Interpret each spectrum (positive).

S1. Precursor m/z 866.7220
91.054 232 C7H7+
93.070 130 C7H9+
95.085 306 C7H11+
105.070 144 C8H9+
109.101 206 C8H13+
117.070 142 C9H9+
119.086 159 C9H11+
121.101 248 C9H13+
123.117 159 C9H15+
131.086 280 C10H11+
133.101 138 C10H13+
135.117 219 C10H15+
145.101 136 C11H13+
149.133 128 C11H17+
237.222 167 C16H29O+
259.206 127 C18H27O+
263.237 192 C18H31O+
317.209 172
547.472 385 C35H63O4+
569.457 999 C37H61O4+
573.488 957 C37H65O4+
595.473 782 C39H63O4+
Which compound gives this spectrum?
triacylglycerol; TG 52:7; C55H92O6; [M+NH4]+. Retention 1565 s.

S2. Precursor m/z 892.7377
91.054 306 C7H7+
93.070 232 C7H9+
95.085 400 C7H11+
105.070 216 C8H9+
107.086 184 C8H11+
109.101 259 C8H13+
117.070 165 C9H9+
119.086 226 C9H11+
121.101 320 C9H13+
123.117 176 C9H15+
131.086 291 C10H11+
133.101 233 C10H13+
135.117 217 C10H15+
161.133 165 C12H17+
263.237 240 C18H31O+
311.259 231 C19H35O3+
337.274 238 C21H37O3+
571.473 256 C37H63O4+
573.488 625 C37H65O4+
595.473 999 C39H63O4+
597.488 186 C39H65O4+
599.504 511 C39H67O4+
What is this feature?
Lipid: TG 54:8 (C57H94O6, [M+NH4]+). Sum composition; the individual chains are not resolved. Retention 1566 s.

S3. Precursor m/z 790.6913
95.085 579 C7H11+
97.101 143 C7H13+
109.101 363 C8H13+
121.101 285 C9H13+
123.117 221 C9H15+
135.117 262 C10H15+
137.133 136 C10H17+
163.148 187 C12H19+
211.206 137 C14H27O+
261.222 204 C18H29O+
263.237 168 C18H31O+
491.410 599 C31H55O4+
493.425 999 C31H57O4+
495.441 957 C31H59O4+
517.425 935 C33H57O4+
519.441 331 C33H59O4+
521.457 151 C33H61O4+
545.457 795 C35H61O4+
547.472 233 C35H63O4+
573.488 567 C37H65O4+
575.504 686 C37H67O4+
601.520 294 C39H69O4+
What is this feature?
Level 3: TG 46:3 | C49H88O6 | [M+NH4]+. Sum composition; the individual chains are not resolved. Retention 1568 s.

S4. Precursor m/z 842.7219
93.070 128 C7H9+
95.085 316 C7H11+
107.085 116 C8H11+
109.101 202 C8H13+
121.101 228 C9H13+
123.117 148 C9H15+
133.101 82 C10H13+
135.117 210 C10H15+
137.132 90 C10H17+
149.133 125 C11H17+
163.148 87 C12H19+
211.206 102 C14H27O+
237.222 117 C16H29O+
261.221 209 C18H29O+
263.237 128 C18H31O+
311.258 89 C19H35O3+
545.457 714 C35H61O4+
547.472 999 C35H63O4+
571.473 447 C37H63O4+
573.488 87 C37H65O4+
597.488 498 C39H65O4+
599.504 125 C39H67O4+
Which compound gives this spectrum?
Level 3: TG 50:5 | C53H92O6 | [M+NH4]+. Retention 1574 s.

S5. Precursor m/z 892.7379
91.054 341 C7H7+
93.070 257 C7H9+
95.085 535 C7H11+
105.070 231 C8H9+
107.085 200 C8H11+
109.101 325 C8H13+
117.070 252 C9H9+
119.086 246 C9H11+
121.101 362 C9H13+
123.117 239 C9H15+
131.086 411 C10H11+
133.101 244 C10H13+
135.117 270 C10H15+
145.101 199 C11H13+
263.237 225 C18H31O+
317.209 568
547.472 999 C35H63O4+
573.489 335 C37H65O4+
593.457 257 C39H61O4+
595.473 939 C39H63O4+
597.488 440 C39H65O4+
599.504 648 C39H67O4+
What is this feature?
Level 3: TG 54:8 | C57H94O6 | [M+NH4]+. Retention 1575 s.

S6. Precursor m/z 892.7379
311.243 58
317.225 69 C24H29+
545.488 31
547.479 999
571.417 68
573.479 331
593.478 180 C36H65O6+
595.470 367 C39H63O4+
597.476 260 C38H63NO4+•
599.512 387
619.526 121 C39H71O5+
621.478 111 C40H63NO4+•
647.528 88
857.653 107
875.693 913
Identity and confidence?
Ion formula C57H98NO6+; adduct and structure open. Class: Glycerolipids. Retention 1575 s.

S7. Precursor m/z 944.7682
91.054 300 C7H7+
93.070 258 C7H9+
95.085 496 C7H11+
105.070 225 C8H9+
107.086 223 C8H11+
109.101 289 C8H13+
117.070 167 C9H9+
119.086 270 C9H11+
121.101 287 C9H13+
123.117 201 C9H15+
131.086 228 C10H11+
133.101 302 C10H13+
135.117 197 C10H15+
145.101 167 C11H13+
147.117 185 C11H15+
161.133 168 C12H17+
203.180 179 C15H23+
263.237 223 C18H31O+
337.274 294 C21H37O3+
599.504 999 C39H67O4+
623.505 192 C41H67O4+
647.504 476 C43H67O4+
Best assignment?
triacylglycerol; TG 58:10; C61H98O6; [M+NH4]+. Retention 1584 s.

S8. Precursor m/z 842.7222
91.054 259 C7H7+
93.070 203 C7H9+
95.085 539 C7H11+
109.101 303 C8H13+
119.086 280 C9H11+
121.101 383 C9H13+
123.117 220 C9H15+
133.101 244 C10H13+
135.117 298 C10H15+
161.133 233 C12H17+
203.180 231 C15H23+
237.222 200 C16H29O+
311.259 283 C19H35O3+
313.274 205 C19H37O3+
521.457 999 C33H61O4+
545.456 204 C35H61O4+
547.472 293 C35H63O4+
549.488 727 C35H65O4+
569.457 431 C37H61O4+
571.473 468 C37H63O4+
575.505 214 C37H67O4+
597.488 278 C39H65O4+
What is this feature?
Level 3: TG 50:5 | C53H92O6 | [M+NH4]+. Retention 1586 s.

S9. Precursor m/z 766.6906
95.085 457 C7H11+
97.101 159 C7H13+
109.101 348 C8H13+
121.101 133 C9H13+
123.117 192 C9H15+
135.117 135 C10H15+
137.133 116 C10H17+
183.174 181 C12H23O+
211.206 201 C14H27O+
265.253 146 C18H33O+
467.410 758 C29H55O4+
468.413 290
493.426 691 C31H57O4+
494.429 301
495.442 575 C31H59O4+
496.445 243
521.457 999 C33H61O4+
522.460 478
549.488 673 C35H65O4+
550.492 342
577.519 210 C37H69O4+
578.523 122
Annotation?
[M+NH4]+ of TG 44:1, C47H88O6 (rule-based lipid annotation). Retention 1588 s.

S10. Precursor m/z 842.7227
91.054 178 C7H7+
95.085 298 C7H11+
97.101 124 C7H13+
109.101 197 C8H13+
117.070 124 C9H9+
121.101 153 C9H13+
123.117 143 C9H15+
131.085 257 C10H11+
135.117 117 C10H15+
145.101 106 C11H13+
239.237 112 C16H31O+
259.206 108 C18H27O+
285.242 119 C17H33O3+
313.274 158 C19H37O3+
521.457 121 C33H61O4+
523.472 374 C33H63O4+
543.442 468 C35H59O4+
549.488 999 C35H65O4+
569.457 677 C37H61O4+
571.473 534 C37H63O4+
575.504 345 C37H67O4+
597.488 442 C39H65O4+
Annotation?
Level 3: TG 50:5 | C53H92O6 | [M+NH4]+. Sum composition; the individual chains are not resolved. Retention 1594 s.

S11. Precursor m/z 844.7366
93.070 39
95.085 136 C7H11+
97.101 41 C7H13+
107.085 39
109.101 92 C8H13+
121.101 115 C9H13+
123.117 85 C9H15+
135.117 112 C10H15+
137.132 54 C10H17+
149.132 56 C11H17+
163.148 34
219.211 56 C16H27+
237.221 168 C16H29O+
245.226 35
263.237 97 C18H31O+
311.258 55 C19H35O3+
545.456 92 C35H61O4+
547.472 727 C35H63O4+
573.488 999 C37H65O4+
601.520 86 C39H69O4+
Which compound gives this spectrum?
triacylglycerol; TG 50:4; C53H94O6; [M+NH4]+. Retention 1595 s.

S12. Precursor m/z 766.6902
95.085 350 C7H11+
97.101 111 C7H13+
109.101 212 C8H13+
111.117 62 C8H15+
121.101 103 C9H13+
123.117 114 C9H15+
135.117 101 C10H15+
137.133 96 C10H17+
155.143 161 C10H19O+
183.174 66 C12H23O+
211.206 62 C14H27O+
239.237 122 C16H31O+
265.253 143 C18H33O+
465.395 78 C29H53O4+
467.410 888 C29H55O4+
493.425 999 C31H57O4+
495.442 255 C31H59O4+
521.457 400 C33H61O4+
523.472 132 C33H63O4+
549.488 281 C35H65O4+
551.504 82 C35H67O4+
577.519 527 C37H69O4+
Identity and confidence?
triacylglycerol; TG 44:1; C47H88O6; [M+NH4]+. Only the total of carbons and double bonds is known. Retention 1596 s.

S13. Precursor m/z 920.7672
91.054 463 C7H7+
93.070 387 C7H9+
95.085 692 C7H11+
105.070 374 C8H9+
107.085 348 C8H11+
109.101 403 C8H13+
117.070 314 C9H9+
119.086 448 C9H11+
121.101 487 C9H13+
131.086 439 C10H11+
133.101 432 C10H13+
135.117 408 C10H15+
145.101 303 C11H13+
147.117 280 C11H15+
201.164 313 C15H21+
337.274 462 C21H37O3+
339.289 389 C21H39O3+
573.488 447 C37H65O4+
599.503 815 C39H67O4+
601.519 999 C39H69O4+
623.504 514 C41H67O4+
625.519 411 C41H69O4+
Best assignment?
[M+NH4]+ of TG 56:8, C59H98O6 (rule-based lipid annotation). Retention 1601 s.

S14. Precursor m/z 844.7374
93.070 128 C7H9+
95.085 361 C7H11+
97.101 97 C7H13+
107.085 119 C8H11+
109.101 245 C8H13+
121.101 300 C9H13+
123.117 163 C9H15+
133.101 82 C10H13+
135.117 244 C10H15+
137.133 111 C10H17+
149.133 144 C11H17+
237.221 175 C16H29O+
261.221 200 C18H29O+
263.237 146 C18H31O+
311.259 90 C19H35O3+
545.457 287 C35H61O4+
547.472 896 C35H63O4+
549.488 999 C35H65O4+
571.473 584 C37H63O4+
573.488 758 C37H65O4+
575.504 149 C37H67O4+
599.504 542 C39H67O4+
Which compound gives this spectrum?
[M+NH4]+ of TG 50:4, C53H94O6 (rule-based lipid annotation). Retention 1605 s.

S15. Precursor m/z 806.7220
95.085 305 C7H11+
97.101 131 C7H13+
109.101 263 C8H13+
111.117 103 C8H15+
121.101 165 C9H13+
123.117 176 C9H15+
135.117 175 C10H15+
137.133 94 C10H17+
149.133 87 C11H17+
237.222 139 C16H29O+
265.253 110 C18H33O+
507.442 759 C32H59O4+
509.457 462 C32H61O4+
521.458 538 C33H61O4+
533.457 400 C34H61O4+
535.473 999 C34H63O4+
547.473 646 C35H63O4+
549.488 194 C35H65O4+
561.489 600 C36H65O4+
563.504 350 C36H67O4+
575.504 163 C37H67O4+
589.521 163 C38H69O4+
What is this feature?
Level 3: TG 47:2 | C50H92O6 | [M+NH4]+. Sum composition; the individual chains are not resolved. Retention 1608 s.

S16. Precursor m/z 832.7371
95.085 241 C7H11+
97.101 80 C7H13+
109.101 193 C8H13+
111.117 53 C8H15+
121.101 150 C9H13+
123.117 132 C9H15+
135.117 124 C10H15+
137.132 74 C10H17+
149.133 75 C11H17+
237.221 106 C16H29O+
263.237 114 C18H31O+
533.456 166 C34H61O4+
535.472 999 C34H63O4+
537.488 97 C34H65O4+
547.472 278 C35H63O4+
549.488 54 C35H65O4+
559.472 249 C36H63O4+
561.488 585 C36H65O4+
573.488 496 C37H65O4+
575.504 164 C37H67O4+
587.504 215 C38H67O4+
601.520 66 C39H69O4+
Identity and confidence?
triacylglycerol; TG 49:3; C52H94O6; [M+NH4]+. Retention 1614 s.

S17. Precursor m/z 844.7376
93.070 197 C7H9+
95.085 453 C7H11+
107.085 161 C8H11+
109.101 300 C8H13+
121.101 296 C9H13+
123.117 206 C9H15+
133.101 160 C10H13+
135.117 278 C10H15+
161.133 200 C12H17+
163.148 187 C12H19+
239.237 211 C16H31O+
311.259 177 C19H35O3+
313.274 450 C19H37O3+
523.472 237 C33H63O4+
545.457 277 C35H61O4+
547.473 367 C35H63O4+
549.488 995 C35H65O4+
551.504 480 C35H67O4+
571.473 999 C37H63O4+
573.488 561 C37H65O4+
575.504 328 C37H67O4+
599.504 268 C39H67O4+
What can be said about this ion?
[M+NH4]+ of TG 50:4, C53H94O6 (rule-based lipid annotation). Retention 1615 s.

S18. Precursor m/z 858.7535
93.070 45 C7H9+
95.085 180 C7H11+
97.101 46 C7H13+
107.085 40
109.101 118 C8H13+
121.101 91 C9H13+
123.117 100 C9H15+
135.117 88 C10H15+
137.133 51 C10H17+
149.133 52 C11H17+
163.148 40 C12H19+
225.221 48 C15H29O+
245.227 46 C18H29+
263.237 143 C18H31O+
337.274 40 C21H37O3+
559.473 99 C36H63O4+
561.488 999 C36H65O4+
563.503 62 C36H67O4+
573.488 180 C37H65O4+
575.504 47 C37H67O4+
587.504 193 C38H67O4+
599.504 404 C39H67O4+
Identity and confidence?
Level 3: TG 51:4 | C54H96O6 | [M+NH4]+. Retention 1616 s.

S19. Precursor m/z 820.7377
95.085 124 C7H11+
97.101 60 C7H13+
109.101 91 C8H13+
111.117 32
121.101 78 C9H13+
123.117 66 C9H15+
135.117 124 C10H15+
137.132 49 C10H17+
149.132 50 C11H17+
211.205 43 C14H27O+
219.211 56 C16H27+
237.222 118 C16H29O+
247.244 33
265.253 115 C18H33O+
311.258 43 C19H35O3+
521.457 654 C33H61O4+
547.472 467 C35H63O4+
549.487 999 C35H65O4+
575.504 406 C37H67O4+
577.522 83 C37H69O4+
603.534 55 C39H71O4+
Best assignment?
[M+NH4]+ of TG 48:2, C51H94O6 (rule-based lipid annotation). Only the total of carbons and double bonds is known. Retention 1621 s.

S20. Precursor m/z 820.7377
521.462 651
547.524 448
549.477 999 C34H63NO4+•
575.490 438 C36H65NO4+•
577.513 55
603.527 65
803.702 169
Which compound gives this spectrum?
Ion formula C51H98NO6+; adduct and structure open. Class: Glycerolipids. Retention 1622 s.

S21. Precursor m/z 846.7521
93.070 44 C7H9+
95.085 213 C7H11+
97.101 74 C7H13+
109.101 159 C8H13+
111.117 39
121.101 130 C9H13+
123.117 113 C9H15+
135.117 127 C10H15+
137.133 75 C10H17+
149.132 65 C11H17+
163.148 44 C12H19+
219.211 39
237.222 142 C16H29O+
239.237 70 C16H31O+
245.227 43 C18H29+
263.237 129 C18H31O+
265.253 64 C18H33O+
547.472 437 C35H63O4+
549.488 999 C35H65O4+
573.488 629 C37H65O4+
575.504 806 C37H67O4+
601.519 272 C39H69O4+
Best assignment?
Lipid: TG 50:3 (C53H96O6, [M+NH4]+). Retention 1627 s.

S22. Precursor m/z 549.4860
93.070 86 C7H9+
95.085 581 C7H11+
97.101 266 C7H13+
107.085 82 C8H11+
109.101 414 C8H13+
111.117 131 C8H15+
121.101 278 C9H13+
123.117 242 C9H15+
135.117 275 C10H15+
137.133 152 C10H17+
139.112 42 C9H15O+
149.133 120 C11H17+
151.148 50 C11H19+
153.128 32 C10H17O+
163.148 47 C12H19+
211.206 76 C14H27O+
219.211 92 C16H27+
237.221 150 C16H29O+
239.237 96 C16H31O+
247.243 34 C18H31+
265.253 57 C18H33O+
549.488 999 C35H65O4+ (precursor)
Which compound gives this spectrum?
Ion formula C35H65O4+; adduct and structure open. Retention 1628 s.

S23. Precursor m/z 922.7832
313.348 63 C21H45O+
339.324 34
575.507 999 C40H65NO+•
577.505 651 C36H67NO4+•
601.493 282
603.521 304 C38H69NO4+•
621.532 62
623.469 171 C40H63O5+
625.521 153 C41H69O4+
627.542 38
649.492 258
887.701 69
905.742 697
What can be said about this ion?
Ion formula C59H104NO6+; adduct and structure open. Retention 1633 s.

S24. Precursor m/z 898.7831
93.070 71 C7H9+
95.085 207 C7H11+
97.101 51 C7H13+
107.085 64 C8H11+
109.101 149 C8H13+
121.101 151 C9H13+
123.117 98 C9H15+
133.101 51 C10H13+
135.117 140 C10H15+
149.133 94 C11H17+
161.132 48 C12H17+
163.148 57 C12H19+
245.227 57 C18H29+
247.242 59 C18H31+
261.221 53 C18H29O+
263.237 161 C18H31O+
265.253 169 C18H33O+
339.289 63 C21H39O3+
575.504 61 C37H67O4+
599.504 866 C39H67O4+
601.520 999 C39H69O4+
603.535 232 C39H71O4+
What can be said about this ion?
Lipid: TG 54:5 (C57H100O6, [M+NH4]+). Retention 1635 s.

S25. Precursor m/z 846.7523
93.070 47 C7H9+
95.085 212 C7H11+
97.101 59 C7H13+
109.101 158 C8H13+
121.101 120 C9H13+
123.117 114 C9H15+
135.117 114 C10H15+
137.133 62 C10H17+
149.133 57 C11H17+
163.148 50 C12H19+
237.222 75 C16H29O+
239.237 130 C16H31O+
261.222 76 C18H29O+
263.237 69 C18H31O+
313.274 103 C19H37O3+
547.472 230 C35H63O4+
549.488 592 C35H65O4+
551.504 391 C35H67O4+
573.488 999 C37H65O4+
575.504 467 C37H67O4+
577.520 76 C37H69O4+
601.521 135 C39H69O4+
What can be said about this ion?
Level 3: TG 50:3 | C53H96O6 | [M+NH4]+. Retention 1637 s.

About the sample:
Organism: Homo sapiens
Mass spectrometer: LTQ Velos ETD
Study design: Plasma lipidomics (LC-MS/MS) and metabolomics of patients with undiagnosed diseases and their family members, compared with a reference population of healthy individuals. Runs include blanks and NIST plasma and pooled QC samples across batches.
Method: LC-MS/MS lipidomics, positive mode
Clinical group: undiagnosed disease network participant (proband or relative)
Material: blood plasma
Data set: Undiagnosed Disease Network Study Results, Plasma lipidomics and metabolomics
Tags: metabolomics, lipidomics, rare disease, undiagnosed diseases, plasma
